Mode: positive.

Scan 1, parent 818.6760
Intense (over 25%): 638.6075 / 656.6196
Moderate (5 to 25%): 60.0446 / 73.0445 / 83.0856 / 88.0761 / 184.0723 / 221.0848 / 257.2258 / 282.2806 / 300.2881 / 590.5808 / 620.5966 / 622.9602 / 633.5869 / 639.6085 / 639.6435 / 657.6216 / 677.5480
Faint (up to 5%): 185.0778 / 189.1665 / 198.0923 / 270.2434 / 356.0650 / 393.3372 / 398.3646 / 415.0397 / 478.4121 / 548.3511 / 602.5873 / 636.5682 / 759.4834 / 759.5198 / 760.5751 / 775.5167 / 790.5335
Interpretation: Fragment formulas: 656.6196 C40H82NO5+, 638.6075 C40H80NO4+. Likely formula C46H91NO10 ([M+H]+, ion C46H92NO10+). Class: Sphingolipids. RT 6.9 min.

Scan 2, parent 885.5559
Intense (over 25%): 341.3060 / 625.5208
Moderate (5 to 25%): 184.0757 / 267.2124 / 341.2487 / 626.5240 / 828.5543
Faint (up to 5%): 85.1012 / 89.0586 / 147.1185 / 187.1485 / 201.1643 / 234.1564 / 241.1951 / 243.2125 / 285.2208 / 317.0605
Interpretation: Main product ions: 625.5208 C41H69O4+, 341.3060 C21H41O3+. Likely formula C47H81O13P ([M+H]+, ion C47H82O13P+). Class: Glycerophospholipids. RT 5.8 min.

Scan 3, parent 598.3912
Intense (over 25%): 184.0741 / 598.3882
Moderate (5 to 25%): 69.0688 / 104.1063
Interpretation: Main product ions: 184.0741 C5H15NO4P+, 104.1063 C5H14NO+, 69.0688 C5H9+. The ion is C32H57NO7P+. Class: Glycerophospholipids. RT 3.8 min.

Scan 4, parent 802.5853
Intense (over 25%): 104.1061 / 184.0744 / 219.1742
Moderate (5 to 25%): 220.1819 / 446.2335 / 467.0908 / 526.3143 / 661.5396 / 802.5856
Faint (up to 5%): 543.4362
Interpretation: Main product ions: 219.1742 C15H23O+, 104.1061 C5H14NO+. The ion is best explained as C47H81NO7P+. RT 5.4 min.

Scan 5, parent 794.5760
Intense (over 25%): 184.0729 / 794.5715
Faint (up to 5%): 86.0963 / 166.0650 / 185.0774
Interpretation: Main product ions: 184.0729 C5H15NO4P+, 86.0963 C5H12N+. The ion is C45H81NO8P+. Class: Glycerophospholipids. RT 6.2 min.

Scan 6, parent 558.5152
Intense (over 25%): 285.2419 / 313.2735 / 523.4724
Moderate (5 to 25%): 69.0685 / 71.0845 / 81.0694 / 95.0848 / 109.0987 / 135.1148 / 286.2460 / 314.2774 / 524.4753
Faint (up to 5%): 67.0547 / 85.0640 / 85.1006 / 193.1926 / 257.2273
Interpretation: Peaks explained: 523.4724 C33H63O4+, 313.2735 C19H37O3+, 285.2419 C17H33O3+, 95.0848 C7H11+, 81.0694 C6H9+, 71.0845 C5H11+. Level 3: DG 14:0_16:0 | C33H64O5 | [M+NH4]+. RT 6.7 min.

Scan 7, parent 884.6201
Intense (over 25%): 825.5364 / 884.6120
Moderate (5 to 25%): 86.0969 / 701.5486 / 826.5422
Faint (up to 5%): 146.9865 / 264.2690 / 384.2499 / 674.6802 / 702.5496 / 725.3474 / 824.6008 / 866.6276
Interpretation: Assigned ions: 825.5364 C47H79NaO8P+, 264.2690 C18H34N+, 86.0969 C5H12N+. Likely formula C50H88NO8P ([M+Na]+, ion C50H88NNaO8P+). Class: Glycerophospholipids. RT 6.7 min.

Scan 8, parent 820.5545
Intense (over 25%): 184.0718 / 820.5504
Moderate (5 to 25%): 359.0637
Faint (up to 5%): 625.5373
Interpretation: The ion is C46H79NO9P+. Class: Glycerophospholipids. RT 5.7 min.

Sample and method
MS platform: 6560 Q-TOF LC/MS
Study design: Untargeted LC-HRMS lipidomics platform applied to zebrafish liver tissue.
Run type: pooled QC
Data set: Lipidomics of zebrafish liver tissues
MassIVE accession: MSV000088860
